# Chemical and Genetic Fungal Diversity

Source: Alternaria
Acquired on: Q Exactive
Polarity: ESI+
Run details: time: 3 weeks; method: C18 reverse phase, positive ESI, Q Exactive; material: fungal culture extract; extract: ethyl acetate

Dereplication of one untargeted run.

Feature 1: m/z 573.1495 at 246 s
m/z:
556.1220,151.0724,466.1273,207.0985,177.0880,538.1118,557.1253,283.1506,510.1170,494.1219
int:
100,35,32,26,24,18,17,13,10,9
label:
C30H22NO10+ loss of NH3,-,C28H20NO6+,-,-,C30H20NO9+ loss of H2O + NH3,-,-,C29H20NO8+ loss of CH5NO2,C29H20NO7+ loss of CH5NO3
ID: Likely formula C30H21NO10 ([M+NH4]+, ion C30H25N2O10+). (p = 0.94)

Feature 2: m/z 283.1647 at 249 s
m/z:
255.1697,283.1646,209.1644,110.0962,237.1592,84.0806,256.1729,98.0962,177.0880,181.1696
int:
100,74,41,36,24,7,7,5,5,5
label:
C13H23N2O3+ loss of CO,C14H23N2O4+ (precursor),C12H21N2O+ loss of C2H2O3,C7H12N+,C13H21N2O2+ loss of CH2O2,C5H10N+,-,C6H12N+,-,C11H21N2+
ID: Likely formula C14H22N2O4 ([M+H]+, ion C14H23N2O4+). Likely class: Carboxylic acids and derivatives. (p = 0.86)

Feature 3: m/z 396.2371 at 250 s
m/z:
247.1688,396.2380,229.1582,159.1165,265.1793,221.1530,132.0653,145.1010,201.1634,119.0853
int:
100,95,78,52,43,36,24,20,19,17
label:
C16H23O2+,C21H34NO6+ (precursor),C16H21O+,C12H15+,C16H25O3+,C14H21O2+,C5H10NO3+,C11H13+,C15H21+,C9H11+
ID: Composition C21H34NO6+; not identified further. (p = 0.99)

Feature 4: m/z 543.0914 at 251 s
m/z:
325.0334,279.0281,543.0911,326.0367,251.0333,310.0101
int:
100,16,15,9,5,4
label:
C17H9O7+,-,C29H19O11+ (precursor),-,-,-
ID: C29H19O11+ fits the precursor and fragments; [M+H]+ of C29H18O11. Structure not assigned.

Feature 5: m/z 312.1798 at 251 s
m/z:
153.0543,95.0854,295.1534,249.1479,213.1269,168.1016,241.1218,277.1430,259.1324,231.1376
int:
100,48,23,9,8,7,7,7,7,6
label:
C8H9O3+,C7H11+,C16H23O5+ loss of NH3,C15H21O3+ loss of CH5NO2,C15H17O+ loss of CH9NO4,C9H14NO2+,C16H17O2+ loss of H9NO3,C16H21O4+ loss of H2O + NH3,C16H19O3+ loss of 2 H2O + NH3,C15H19O2+ loss of CH7NO3
ID: Likely formula C16H22O5 ([M+NH4]+, ion C16H26NO5+). (p = 0.97)

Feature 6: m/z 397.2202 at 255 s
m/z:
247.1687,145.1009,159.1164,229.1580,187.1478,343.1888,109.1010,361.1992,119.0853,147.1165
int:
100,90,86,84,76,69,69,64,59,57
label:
C16H23O2+,C11H13+,C12H15+,C16H21O+,C14H19+,C21H27O4+ loss of 3 H2O,C8H13+,C21H29O5+ loss of 2 H2O,C9H11+,C11H15+
ID: Composition C21H33O7+; not identified further. This ion alone may not settle the call. (p = 0.91)

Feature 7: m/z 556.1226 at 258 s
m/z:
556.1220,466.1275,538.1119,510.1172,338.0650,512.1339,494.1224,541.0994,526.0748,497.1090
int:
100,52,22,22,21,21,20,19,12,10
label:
C30H22NO10+ (precursor),C28H20NO6+ loss of C2H2O4,C30H20NO9+ loss of H2O,C29H20NO8+ loss of CH2O2,C18H12NO6+,C29H22NO8+ loss of CO2,C29H20NO7+ loss of CH2O3,C29H19NO10+•,C28H16NO10+ loss of C2H6,C28H19NO8+•
ID: Composition C30H22NO10+; not identified further. (p = 0.99)

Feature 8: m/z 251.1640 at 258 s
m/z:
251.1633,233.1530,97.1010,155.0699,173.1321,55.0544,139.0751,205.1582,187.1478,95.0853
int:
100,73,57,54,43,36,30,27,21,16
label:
C15H23O3+ (precursor),C15H21O2+ loss of H2O,C7H13+,-,C13H17+ loss of C2H6O3,C4H7+,C8H11O2+,C14H21O+ loss of CH2O2,C14H19+ loss of CH2O2 + H2O,C7H11+
ID: Level 3: related to the [M+H-H2O]+ ion of 12,15-dihydroxy-7-methyl-8-oxabicyclo[11.3.0]hexadeca-2,10-dien-9-one, CC1CCCC=CC2CC(O)CC2C(O)C=CC(=O)O1, with -C (-12.0000 Da). That gives C15H23O3+. The formula is firmer than the structure.

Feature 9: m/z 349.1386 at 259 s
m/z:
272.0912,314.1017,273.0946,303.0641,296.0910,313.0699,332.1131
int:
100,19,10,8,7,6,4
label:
C15H14NO4+ loss of C2H7NO2,C17H16NO5+ loss of H2O + NH3,-,-,C17H14NO4+ loss of 2 H2O + NH3,-,C17H18NO6+ loss of NH3
ID: Ion formula probably C17H21N2O6+. (p = 0.68)

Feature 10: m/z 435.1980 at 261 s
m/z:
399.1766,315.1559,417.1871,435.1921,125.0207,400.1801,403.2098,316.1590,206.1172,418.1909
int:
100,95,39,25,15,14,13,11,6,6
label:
-,C17H24NaO4+,C21H30NaO7+ loss of H2O,-,C4H6NaO3+,-,-,-,-,-
ID: Likely formula C21H32O8 ([M+Na]+, ion C21H32NaO8+). (p = 0.91)

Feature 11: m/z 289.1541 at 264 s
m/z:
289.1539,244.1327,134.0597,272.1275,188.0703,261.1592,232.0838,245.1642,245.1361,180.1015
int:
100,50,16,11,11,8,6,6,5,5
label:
C16H21N2O3+ (precursor),C15H18NO2+ loss of CH3NO,C8H8NO+,C16H18NO3+ loss of NH3,C11H10NO2+,C15H21N2O2+ loss of CO,C12H12N2O3+•,C15H21N2O+ loss of CO2,-,C10H14NO2+
ID: Likely formula C16H20N2O3 ([M+H]+, ion C16H21N2O3+). (p = 0.86)

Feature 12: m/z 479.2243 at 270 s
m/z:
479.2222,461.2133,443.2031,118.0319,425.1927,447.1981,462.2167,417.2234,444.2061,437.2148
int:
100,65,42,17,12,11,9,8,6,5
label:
C23H36NaO9+ (precursor),C23H34NaO8+ loss of H2O,-,-,-,C22H32NaO8+ loss of CH4O,-,C22H34NaO6+ loss of CH2O3,-,C21H34NaO8+ loss of C2H2O
ID: Likely formula C23H36O9 ([M+Na]+, ion C23H36NaO9+). (p = 0.93)

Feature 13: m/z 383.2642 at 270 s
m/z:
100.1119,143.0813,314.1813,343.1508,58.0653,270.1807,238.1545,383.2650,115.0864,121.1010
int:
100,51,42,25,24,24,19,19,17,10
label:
C6H14N+,C6H11N2O2+,-,-,C3H8N+,C13H24N3O3+,C12H20N3O2+,C19H35N4O4+ (precursor),C5H11N2O+,C9H13+
ID: Likely formula C19H34N4O4 ([M+H]+, ion C19H35N4O4+). Likely class: Carboxylic acids and derivatives. (p = 0.97)

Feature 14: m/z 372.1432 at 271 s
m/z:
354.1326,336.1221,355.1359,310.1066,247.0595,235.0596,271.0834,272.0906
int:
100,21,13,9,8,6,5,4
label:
C20H20NO5+ loss of H2O,C20H18NO4+ loss of 2 H2O,-,C18H16NO4+ loss of C2H6O2,C13H11O5+,C12H11O5+,-,C15H14NO4+
ID: Likely formula C20H21NO6 ([M+H]+, ion C20H22NO6+). (p = 0.96)

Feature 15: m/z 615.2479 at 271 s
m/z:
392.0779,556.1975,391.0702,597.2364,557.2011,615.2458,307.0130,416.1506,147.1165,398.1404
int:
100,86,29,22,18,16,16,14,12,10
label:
C22H14F2N2OS+•,C30H31F3N2O3S+•,C19H14F3N2O2S+,C33H36F3N2O3S+ loss of H2O,-,C33H38F3N2O4S+ (precursor),-,C20H25F3NO3S+,C11H15+,C22H24NO4S+
ID: Formula only (level 4): C33H37F3N2O4S, [M+H]+.

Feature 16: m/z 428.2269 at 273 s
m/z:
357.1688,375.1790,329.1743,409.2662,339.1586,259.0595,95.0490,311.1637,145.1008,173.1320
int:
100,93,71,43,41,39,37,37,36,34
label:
C21H25O5+ loss of H9NO3,C21H27O6+ loss of 2 H2O + NH3,C20H25O4+ loss of CH9NO4,-,C21H23O4+ loss of H11NO4,-,C6H7O+,C20H23O3+,C11H13+,C13H17+
ID: Composition C21H34NO8+; not identified further. (p = 0.91)

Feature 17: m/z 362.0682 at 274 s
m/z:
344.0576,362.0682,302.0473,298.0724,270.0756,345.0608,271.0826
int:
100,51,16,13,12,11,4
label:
C17H14NO5S+ loss of H2O,C17H16NO6S+ (precursor),C15H12NO4S+ loss of C2H4O2,-,C15H12NO4+ loss of C2H4O2S,-,-
ID: Likely formula C17H15NO6S ([M+H]+, ion C17H16NO6S+). (p = 0.94)

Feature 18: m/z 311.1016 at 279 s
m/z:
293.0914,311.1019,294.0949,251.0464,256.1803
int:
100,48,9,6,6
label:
C17H13N2O3+ loss of H2O,C17H15N2O4+ (precursor),-,-,-
ID: Likely formula C17H14N2O4 ([M+H]+, ion C17H15N2O4+). (p = 0.86).
Structure candidates for C17H14N2O4 [M+H]+, most likely first: COc1cc(C=Cc2nc3c(C(=O)O)cccc3[nH]2)ccc1O (0.41); something else (0.59)

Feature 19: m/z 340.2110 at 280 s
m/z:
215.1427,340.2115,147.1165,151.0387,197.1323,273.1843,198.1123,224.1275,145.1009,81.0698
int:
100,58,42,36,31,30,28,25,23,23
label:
C15H19O+,C18H30NO5+ (precursor),C11H15+,C8H7O3+,C15H17+,-,C10H16NO3+,C12H18NO3+,C11H13+,C6H9+
ID: Composition C18H30NO5+; not identified further. (p = 0.93)

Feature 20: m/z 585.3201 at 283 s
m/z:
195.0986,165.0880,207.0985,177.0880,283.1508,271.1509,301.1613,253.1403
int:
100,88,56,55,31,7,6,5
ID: Not annotated.

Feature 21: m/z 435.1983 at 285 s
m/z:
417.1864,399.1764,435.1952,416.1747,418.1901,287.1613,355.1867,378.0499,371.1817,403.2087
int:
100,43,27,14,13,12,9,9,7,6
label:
C21H30NaO7+ loss of H2O,-,C21H32NaO8+ (precursor),-,-,C16H24NaO3+,C20H28NaO4+ loss of CH4O4,-,C20H28NaO5+ loss of CH2O2 + H2O,-
ID: Likely formula C21H32O8 ([M+Na]+, ion C21H32NaO8+). (p = 0.94)

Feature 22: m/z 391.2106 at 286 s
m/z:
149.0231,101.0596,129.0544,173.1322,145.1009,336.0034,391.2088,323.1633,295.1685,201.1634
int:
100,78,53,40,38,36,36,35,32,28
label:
C8H5O3+,C5H9O2+,C6H9O3+,C13H17+,C11H13+,-,C22H31O6+ (precursor),C21H23O3+ loss of CH8O3,C20H23O2+ loss of C2H8O4,C15H21+
ID: Composition C22H31O6+; not identified further. (p = 0.97)

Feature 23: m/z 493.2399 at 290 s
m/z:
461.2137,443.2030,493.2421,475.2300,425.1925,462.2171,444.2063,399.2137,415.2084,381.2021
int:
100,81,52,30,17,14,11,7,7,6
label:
C23H34NaO8+ loss of CH4O,-,C24H38NaO9+ (precursor),C24H36NaO8+ loss of H2O,-,-,-,C22H32NaO5+ loss of C2H6O4,C22H32NaO6+ loss of C2H6O3,-
ID: Likely formula C24H38O9 ([M+Na]+, ion C24H38NaO9+). (p = 0.97)

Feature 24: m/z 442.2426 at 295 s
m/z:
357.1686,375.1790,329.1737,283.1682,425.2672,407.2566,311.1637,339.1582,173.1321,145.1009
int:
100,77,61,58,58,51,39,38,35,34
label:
C21H25O5+ loss of CH11NO3,C21H27O6+ loss of CH9NO2,C20H25O4+,C19H23O2+,-,-,C20H23O3+,C21H23O4+,C13H17+,C11H13+
ID: Composition C22H36NO8+; not identified further. (p = 0.97)

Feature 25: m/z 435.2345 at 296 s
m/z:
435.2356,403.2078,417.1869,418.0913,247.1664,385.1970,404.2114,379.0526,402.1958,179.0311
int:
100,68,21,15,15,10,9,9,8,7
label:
C22H36NaO7+ (precursor),C21H32NaO6+ loss of CH4O,-,-,C14H24NaO2+,-,-,-,-,C7H8NaO4+
ID: Likely formula C22H36O7 ([M+Na]+, ion C22H36NaO7+). (p = 0.96)

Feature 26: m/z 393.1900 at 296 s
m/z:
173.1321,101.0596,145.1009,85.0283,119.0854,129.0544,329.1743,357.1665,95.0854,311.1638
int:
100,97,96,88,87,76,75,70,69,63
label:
C13H17+,C5H9O2+,C11H13+,C4H5O2+,C9H11+,C6H9O3+,C20H25O4+ loss of CH2O2 + H2O,-,C7H11+,C20H23O3+ loss of CH6O4
ID: Composition C21H29O7+; not identified further. (p = 0.97)

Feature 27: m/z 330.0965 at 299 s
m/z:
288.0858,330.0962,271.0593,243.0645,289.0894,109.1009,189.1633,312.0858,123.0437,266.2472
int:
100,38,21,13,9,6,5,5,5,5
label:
C15H14NO5+ loss of C2H2O,C17H16NO6+ (precursor),C15H11O5+ loss of C2H5NO,C14H11O4+ loss of C3H5NO2,-,-,-,C17H14NO5+ loss of H2O,C7H7O2+,-
ID: Composition C17H16NO6+; not identified further. (p = 0.99)

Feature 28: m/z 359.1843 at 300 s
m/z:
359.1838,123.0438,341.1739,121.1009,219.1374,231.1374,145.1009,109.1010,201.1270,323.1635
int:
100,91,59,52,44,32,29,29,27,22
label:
C21H27O5+ (precursor),C7H7O2+,C21H25O4+ loss of H2O,C9H13+,C14H19O2+,C15H19O2+,C11H13+,C8H13+,C14H17O+,C21H23O3+ loss of 2 H2O
ID: Composition C21H27O5+; not identified further. (p = 1.00)

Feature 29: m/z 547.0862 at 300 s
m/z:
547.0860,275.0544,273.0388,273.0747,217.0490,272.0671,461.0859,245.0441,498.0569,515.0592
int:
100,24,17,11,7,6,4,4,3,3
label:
C28H19O12+ (precursor),C14H11O6+,C14H9O6+,-,C12H9O4+,C15H12O5+•,C25H17O9+ loss of C3H2O3,C13H9O5+,C27H14O10+•,C27H15O11+ loss of CH4O
ID: Likely formula C28H18O12 ([M+H]+, ion C28H19O12+). (p = 0.91).
Structure candidates for C28H18O12 [M+H]+, most likely first: Verrulactone B, COc1cc(O)c2c(=O)oc3c(-c4c(O)c(O)cc5oc(=O)c6c(O)cc(OC)cc6c45)c(O)c(O)cc3c2c1 (0.14); Ustilaginoidin C, O=c1cc(CO)oc2cc3c(-c4c(O)cc(O)c5c(O)c6c(=O)cc(CO)oc6cc45)c(O)cc(O)c3c(O)c12 (0.05); something else (0.81)

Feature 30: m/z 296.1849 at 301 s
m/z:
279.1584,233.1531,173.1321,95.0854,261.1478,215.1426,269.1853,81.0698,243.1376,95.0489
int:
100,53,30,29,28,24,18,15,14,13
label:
C16H23O4+ loss of NH3,C15H21O2+ loss of CH5NO2,C13H17+,C7H11+,C16H21O3+ loss of H2O + NH3,C15H19O+ loss of CH7NO3,-,C6H9+,C16H19O2+ loss of 2 H2O + NH3,C6H7O+
ID: Composition C16H26NO4+; not identified further. (p = 1.00)

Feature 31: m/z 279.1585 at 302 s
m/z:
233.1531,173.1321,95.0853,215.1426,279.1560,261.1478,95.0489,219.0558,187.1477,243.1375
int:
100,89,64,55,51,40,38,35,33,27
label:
C15H21O2+ loss of CH2O2,C13H17+,C7H11+,C15H19O+ loss of CH2O2 + H2O,C16H23O4+ (precursor),C16H21O3+ loss of H2O,C6H7O+,-,C14H19+ loss of C2H4O4,C16H19O2+ loss of 2 H2O
ID: Composition C16H23O4+; not identified further. (p = 1.00)

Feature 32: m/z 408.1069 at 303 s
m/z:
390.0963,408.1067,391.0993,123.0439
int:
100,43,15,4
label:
C22H16NO6+ loss of H2O,C22H18NO7+ (precursor),-,C7H7O2+
ID: Ion formula probably C22H18NO7+. (p = 0.68)

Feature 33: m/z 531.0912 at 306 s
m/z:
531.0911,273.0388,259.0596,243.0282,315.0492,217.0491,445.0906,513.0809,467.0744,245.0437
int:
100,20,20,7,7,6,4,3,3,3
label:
C28H19O11+ (precursor),C14H9O6+,C14H11O5+,C13H7O5+,C16H11O7+,C12H9O4+,C25H17O8+ loss of C3H2O3,C28H17O10+ loss of H2O,C27H15O8+ loss of CH2O2 + H2O,C13H9O5+
ID: Likely formula C28H18O11 ([M+H]+, ion C28H19O11+). (p = 0.98).
Structure candidates for C28H18O11 [M+H]+, most likely first: dialtenuisol, COc1cc(O)c2c(=O)oc3c(-c4c(O)cc5c(c4O)c(=O)oc4cc(O)cc(C)c45)c(O)c(O)cc3c2c1 (0.16); something else (0.84)

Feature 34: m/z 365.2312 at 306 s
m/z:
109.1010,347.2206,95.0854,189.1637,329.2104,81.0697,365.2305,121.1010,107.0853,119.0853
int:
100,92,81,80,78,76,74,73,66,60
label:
C8H13+,C21H31O4+ loss of H2O,C7H11+,C14H21+,C21H29O3+ loss of 2 H2O,C6H9+,C21H33O5+ (precursor),C9H13+,C8H11+,C9H11+
ID: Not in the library, but it fragments like a known compound (CC1=CCC(C(C)(C)O)CCC(C)=CCCC(C(=O)O)=CCC1) offset by +43.9898 = +CO2. So [M+H]+ of C21H32O5. The link is tentative.

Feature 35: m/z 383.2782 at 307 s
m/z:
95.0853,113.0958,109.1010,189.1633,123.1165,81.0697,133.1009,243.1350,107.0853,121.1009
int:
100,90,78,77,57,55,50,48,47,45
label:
C7H11+,C7H13O+,C8H13+,C14H21+,C9H15+,C6H9+,C10H13+,-,C8H11+,C9H13+
ID: Likely formula C22H38O5 ([M+H]+, ion C22H39O5+). (p = 0.79)

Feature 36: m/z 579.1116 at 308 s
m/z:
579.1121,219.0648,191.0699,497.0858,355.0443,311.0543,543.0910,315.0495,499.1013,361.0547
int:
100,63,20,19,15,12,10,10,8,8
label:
C29H23O13+ (precursor),C12H11O4+,C11H11O3+,C28H17O9+ loss of CH6O4,C18H11O8+,C17H11O6+,C29H19O11+ loss of 2 H2O,C16H11O7+,C28H19O9+ loss of CH4O4,C17H13O9+
ID: Composition C29H23O13+; not identified further. (p = 0.93)

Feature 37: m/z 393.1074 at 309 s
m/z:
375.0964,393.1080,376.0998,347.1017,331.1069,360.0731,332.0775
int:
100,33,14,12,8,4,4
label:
C21H15N2O5+ loss of H2O,C21H17N2O6+ (precursor),-,C20H15N2O4+ loss of CH2O2,C20H15N2O3+ loss of CH2O3,-,-
ID: Composition C21H17N2O6+; not identified further. (p = 0.96)

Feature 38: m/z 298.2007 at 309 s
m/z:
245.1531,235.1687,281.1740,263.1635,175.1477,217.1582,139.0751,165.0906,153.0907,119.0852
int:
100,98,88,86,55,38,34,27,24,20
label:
C16H21O2+ loss of 2 H2O + NH3,C15H23O2+ loss of CH5NO2,C16H25O4+ loss of NH3,C16H23O3+ loss of H2O + NH3,C13H19+,C15H21O+ loss of CH7NO3,C8H11O2+,C10H13O2+,C9H13O2+,C9H11+
ID: Likely formula C16H24O4 ([M+NH4]+, ion C16H28NO4+). (p = 0.99)
